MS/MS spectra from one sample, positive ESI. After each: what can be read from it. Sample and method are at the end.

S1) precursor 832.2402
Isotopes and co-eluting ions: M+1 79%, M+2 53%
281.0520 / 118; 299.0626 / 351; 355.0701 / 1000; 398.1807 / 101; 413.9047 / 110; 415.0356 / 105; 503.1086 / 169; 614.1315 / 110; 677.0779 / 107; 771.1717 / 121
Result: No annotation. tR 19.3 min. CE 23.

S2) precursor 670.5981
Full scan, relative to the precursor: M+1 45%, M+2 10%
85.1011 / 81 [C6H13+]; 102.1277 / 1000; 116.8579 / 76; 179.0009 / 83; 235.8043 / 68; 397.3318 / 92 [C24H45O4+]; 453.3934 / 210 [C28H53O4+]; 481.4233 / 339; 509.4550 / 358 [C32H61O4+]; 579.7377 / 80; 661.7839 / 68
Result: The ion is C40H80NO6+. Class: Glycerolipids. tR 19.3 min. CE 23.

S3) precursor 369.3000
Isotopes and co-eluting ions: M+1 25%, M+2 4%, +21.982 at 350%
50.0642 / 8; 57.0699 / 129 [C4H9+]; 65.0474 / 8; 71.0855 / 11 [C5H11+]; 78.9787 / 7; 81.0698 / 67 [C6H9+]; 99.0803 / 33 [C6H11O+]; 109.1011 / 32 [C8H13+]; 127.1117 / 231 [C8H15O+]; 155.1429 / 18 [C10H19O+]; 187.9316 / 9; 202.0654 / 15; 225.1843 / 11 [C14H25O2+]; 327.0770 / 11; 369.2997 / 1000 [C22H41O4+ (precursor)]
Result: The ion is C22H41O4+. Class: Fatty Acyls. tR 19.3 min. CE 23.

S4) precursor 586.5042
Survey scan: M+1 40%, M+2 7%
63.9575 / 65; 89.0597 / 246; 133.0858 / 203; 170.7914 / 63; 369.2999 / 208 [C22H41O4+]; 397.3317 / 1000 [C24H45O4+]; 425.3618 / 870 [C26H49O4+]; 569.4253 / 79
Result: Tentative composition C34H68NO6+. tR 19.3 min. CE 23.

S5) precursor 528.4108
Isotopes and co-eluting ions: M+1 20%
85.1012 / 305 [C6H13+]; 89.0598 / 714 [C4H9O2+]; 103.9747 / 250; 113.0774 / 217; 133.0859 / 598 [C6H13O3+]; 177.1120 / 565 [C8H17O4+]; 180.8835 / 221; 234.1483 / 248 [C14H20NO2+]; 252.9151 / 226; 266.1750 / 278 [C15H24NO3+]; 341.3117 / 245; 354.2178 / 243; 371.2267 / 493 [C16H35O9+]; 511.3836 / 1000 [C26H55O9+ (loss of NH3)]
Result: The ion is C26H58NO9+. Class: Organooxygen compounds. tR 19.3 min. CE 23.

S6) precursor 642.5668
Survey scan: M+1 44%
71.0996 / 122; 96.8662 / 124; 102.1276 / 1000; 191.1068 / 322 [C12H15O2+]; 243.7974 / 135; 369.2974 / 171; 397.3332 / 201; 425.3627 / 528 [C26H49O4+]; 445.9172 / 127; 453.3938 / 884 [C28H53O4+]; 481.4251 / 887 [C30H57O4+]
Result: The ion is C38H76NO6+. Class: Glycerolipids. tR 19.4 min. CE 23.

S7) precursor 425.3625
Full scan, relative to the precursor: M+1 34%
55.9563 / 15; 57.0699 / 40 [C4H9+]; 71.0855 / 19 [C5H11+]; 81.0698 / 98 [C6H9+]; 85.1009 / 20 [C6H13+]; 95.0854 / 50 [C7H11+]; 99.0804 / 25 [C6H11O+]; 103.8815 / 14; 109.1013 / 23 [C8H13+]; 127.1115 / 63 [C8H15O+]; 137.1326 / 15 [C10H17+]; 144.1873 / 13; 149.9278 / 15; 152.8235 / 13; 155.1431 / 100 [C10H19O+]; 183.1738 / 28 [C12H23O+]; 190.0839 / 14; 217.0122 / 14; 425.3623 / 1000 [C26H49O4+ (precursor)]
Result: The ion is C26H49O4+. Possibly formed in the source. tR 19.4 min. CE 23.

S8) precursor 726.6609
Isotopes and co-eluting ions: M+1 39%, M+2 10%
102.1277 / 1000; 122.0951 / 106; 425.3636 / 172 [C26H49O4+]; 509.4510 / 123; 531.7244 / 109; 537.4872 / 168 [C34H65O4+]
Result: The ion is C44H88NO6+. Class: Glycerolipids. tR 19.4 min. CE 23.

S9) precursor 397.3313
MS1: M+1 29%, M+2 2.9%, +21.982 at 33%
57.0699 / 63 [C4H9+]; 67.0540 / 15 [C5H7+]; 71.0854 / 32 [C5H11+]; 81.0699 / 85 [C6H9+]; 85.1010 / 17 [C6H13+]; 95.0855 / 24 [C7H11+]; 99.0804 / 21 [C6H11O+]; 109.1012 / 12 [C8H13+]; 127.1117 / 129 [C8H15O+]; 134.1172 / 12; 137.1322 / 8 [C10H17+]; 155.1430 / 101 [C10H19O+]; 173.1535 / 9 [C10H21O2+]; 230.2104 / 7; 397.3310 / 1000 [C24H45O4+ (precursor)]
Result: The ion is C24H45O4+. Class: Fatty Acyls. Possibly formed in the source. tR 19.4 min. CE 23.

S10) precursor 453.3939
57.0699 / 49 [C4H9+]; 81.0700 / 43 [C6H9+]; 99.0803 / 32 [C6H11O+]; 127.1117 / 44 [C8H15O+]; 133.0857 / 32; 155.1430 / 45 [C10H19O+]; 183.1738 / 38 [C12H23O+]; 453.3933 / 1000 [C28H53O4+ (precursor)]
Result: The ion is C28H53O4+. Possibly formed in the source. tR 19.4 min. CE 23.

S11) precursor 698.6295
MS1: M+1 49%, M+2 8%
85.1012 / 93 [C6H13+]; 91.9347 / 87; 102.1276 / 1000; 103.9611 / 89; 221.0846 / 161; 225.0431 / 115; 239.0950 / 316; 295.1029 / 220; 369.1214 / 182; 385.7302 / 92; 397.3326 / 91; 412.0925 / 89; 453.3942 / 135 [C28H53O4+]; 509.4555 / 287 [C32H61O4+]; 537.4849 / 183; 646.3809 / 85
Result: The ion is C42H84NO6+. tR 19.4 min. CE 23.

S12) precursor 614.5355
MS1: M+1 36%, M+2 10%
102.1277 / 127; 130.9483 / 79; 133.0860 / 163; 135.0850 / 72; 185.0374 / 80; 203.0707 / 69; 340.0125 / 74; 355.0733 / 70; 369.2993 / 124 [C22H41O4+]; 397.3313 / 542 [C24H45O4+]; 415.2527 / 182; 425.3625 / 1000 [C26H49O4+]; 438.4259 / 80; 453.3934 / 790 [C28H53O4+]; 459.4047 / 73 [C27H55O5+]
Result: The ion is C36H72NO6+. tR 19.4 min. CE 23.

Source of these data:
Sample origin: Homo sapiens
Instrument: Thermo Orbitrap Exploris 240
Preparation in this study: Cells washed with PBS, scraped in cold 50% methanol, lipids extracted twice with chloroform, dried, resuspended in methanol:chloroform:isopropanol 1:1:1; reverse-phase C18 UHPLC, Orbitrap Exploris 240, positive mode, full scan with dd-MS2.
Sample: strain: HFF-hTERT fibroblasts; material: cultured fibroblast cells; treatment: HCMV infection (TB40/E-GFP); time: 72 hours post infection; chromatography: Reversed phase; Phenomenex Kinetex C18 (100 x 2.1mm,2.6um)
Title: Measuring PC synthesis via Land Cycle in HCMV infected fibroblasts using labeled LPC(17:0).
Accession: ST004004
